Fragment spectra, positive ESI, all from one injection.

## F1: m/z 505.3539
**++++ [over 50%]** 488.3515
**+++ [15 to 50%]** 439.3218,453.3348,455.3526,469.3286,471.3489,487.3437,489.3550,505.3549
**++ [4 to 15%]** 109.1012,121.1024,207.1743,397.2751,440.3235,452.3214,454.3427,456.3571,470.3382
Ion formula probably C30H49O6+. Confidence 0.80. Elutes at 291 s.
Peaks: m/z 109.1012 C8H13+; m/z 207.1743 C14H23O+; m/z 439.3218 C29H43O3+ (CH6O3 lost); m/z 469.3286 C30H45O4+ (2 H2O lost); m/z 470.3382 C30H46O4+•; m/z 487.3437 C30H47O5+ (H2O lost); m/z 488.3515 C30H48O5+•; m/z 505.3549 precursor

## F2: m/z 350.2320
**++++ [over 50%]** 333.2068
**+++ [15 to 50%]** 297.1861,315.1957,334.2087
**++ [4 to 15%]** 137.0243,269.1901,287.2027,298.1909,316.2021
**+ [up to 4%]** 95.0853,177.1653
Ion C20H32NO4+, likely [M+NH4]+ of C20H28O4; structure open. Confidence 0.97. Elutes at 293 s.
Peaks: m/z 137.0243 C7H5O3+; m/z 269.1901 C19H25O+ (CH7NO3 lost); m/z 297.1861 C20H25O2+ (2 H2O + NH3 lost); m/z 315.1957 C20H27O3+ (H2O + NH3 lost); m/z 333.2068 C20H29O4+ (NH3 lost)

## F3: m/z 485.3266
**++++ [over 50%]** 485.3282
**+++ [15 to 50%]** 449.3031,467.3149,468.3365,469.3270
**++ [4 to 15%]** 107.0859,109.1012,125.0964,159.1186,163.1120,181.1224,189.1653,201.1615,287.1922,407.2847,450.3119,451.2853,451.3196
Ion formula C30H45O5+; adduct and structure open. Confidence 0.98. Elutes at 301 s.
Peaks: m/z 107.0859 C8H11+; m/z 109.1012 C8H13+; m/z 125.0964 C8H13O+; m/z 163.1120 C11H15O+; m/z 181.1224 C11H17O2+; m/z 449.3031 C30H41O3+ (2 H2O lost); m/z 450.3119 C30H42O3+•; m/z 451.2853 C29H39O4+ (CH6O lost); m/z 467.3149 C30H43O4+ (H2O lost); m/z 485.3282 precursor

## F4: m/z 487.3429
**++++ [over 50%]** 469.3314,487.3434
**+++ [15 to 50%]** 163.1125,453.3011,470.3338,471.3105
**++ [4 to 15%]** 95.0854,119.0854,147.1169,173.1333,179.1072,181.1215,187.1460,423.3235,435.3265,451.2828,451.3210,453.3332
Ion formula C30H47O5+; adduct and structure open. Confidence 0.95. Elutes at 305 s.
Peaks: m/z 95.0854 C7H11+; m/z 119.0854 C9H11+; m/z 163.1125 C11H15O+; m/z 173.1333 C13H17+; m/z 179.1072 C11H15O2+; m/z 181.1215 C11H17O2+; m/z 423.3235 C29H43O2+ (CH2O2 + H2O lost); m/z 451.3210 C30H43O3+ (2 H2O lost); m/z 453.3011 C29H41O4+ (CH6O lost); m/z 469.3314 C30H45O4+ (H2O lost); m/z 471.3105 C29H43O5+ (CH4 lost); m/z 487.3434 precursor

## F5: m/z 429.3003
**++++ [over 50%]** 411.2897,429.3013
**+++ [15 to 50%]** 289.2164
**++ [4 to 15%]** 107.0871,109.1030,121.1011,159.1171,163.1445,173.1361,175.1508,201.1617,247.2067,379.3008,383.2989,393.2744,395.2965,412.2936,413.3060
Ion formula C27H41O4+; adduct and structure open. Confidence 0.99. Elutes at 309 s.
Peaks: m/z 159.1171 C12H15+; m/z 247.2067 C17H27O+ (C10H14O3 lost); m/z 289.2164 C19H29O2+ (C8H12O2 lost); m/z 411.2897 C27H39O3+ (H2O lost); m/z 429.3013 precursor

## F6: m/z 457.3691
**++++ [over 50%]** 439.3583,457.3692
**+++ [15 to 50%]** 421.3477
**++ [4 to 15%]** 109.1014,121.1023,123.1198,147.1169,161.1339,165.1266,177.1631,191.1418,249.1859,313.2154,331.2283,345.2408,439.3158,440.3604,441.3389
Ion formula C30H49O3+; adduct and structure open. Confidence 1.00. Elutes at 298 s.
Peaks: m/z 109.1014 C8H13+; m/z 165.1266 C11H17O+; m/z 177.1631 C13H21+; m/z 249.1859 C16H25O2+; m/z 313.2154 C21H29O2+ (C9H20O lost); m/z 331.2283 C21H31O3+ (C9H18 lost); m/z 345.2408 C22H33O3+ (C8H16 lost); m/z 421.3477 C30H45O+ (2 H2O lost); m/z 439.3583 C30H47O2+ (H2O lost); m/z 457.3692 precursor

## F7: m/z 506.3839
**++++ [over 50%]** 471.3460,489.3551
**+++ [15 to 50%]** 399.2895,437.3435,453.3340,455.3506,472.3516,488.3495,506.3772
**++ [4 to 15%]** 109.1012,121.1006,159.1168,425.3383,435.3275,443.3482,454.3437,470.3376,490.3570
Ion formula probably C30H52NO5+. Confidence 0.75. Elutes at 309 s.
Peaks: m/z 109.1012 C8H13+; m/z 159.1168 C12H15+; m/z 435.3275 C30H43O2+ (H9NO3 lost); m/z 453.3340 C30H45O3+ (2 H2O + NH3 lost); m/z 454.3437 C30H46O3+•; m/z 470.3376 C30H46O4+•; m/z 471.3460 C30H47O4+ (H2O + NH3 lost); m/z 488.3495 C30H48O5+•; m/z 489.3551 C30H49O5+ (NH3 lost)

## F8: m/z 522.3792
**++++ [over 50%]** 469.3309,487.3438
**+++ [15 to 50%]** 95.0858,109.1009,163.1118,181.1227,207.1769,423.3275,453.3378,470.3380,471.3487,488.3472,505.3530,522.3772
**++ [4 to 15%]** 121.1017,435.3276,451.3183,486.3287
Ion formula C30H52NO6+; adduct and structure open. Confidence 0.97. Elutes at 302 s.
Peaks: m/z 95.0858 C7H11+; m/z 109.1009 C8H13+; m/z 163.1118 C11H15O+; m/z 181.1227 C11H17O2+; m/z 423.3275 C29H43O2+ (CH9NO4 lost); m/z 451.3183 C30H43O3+ (H9NO3 lost); m/z 469.3309 C30H45O4+ (2 H2O + NH3 lost); m/z 470.3380 C30H46O4+•; m/z 487.3438 C30H47O5+ (H2O + NH3 lost); m/z 505.3530 C30H49O6+ (NH3 lost); m/z 522.3772 precursor

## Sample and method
Source given for the study: eudicotyledons
Acquired on: Maxis II q-TOF
Preparation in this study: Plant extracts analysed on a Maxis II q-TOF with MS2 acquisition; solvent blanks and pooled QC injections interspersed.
Project: Various plant parts
Repository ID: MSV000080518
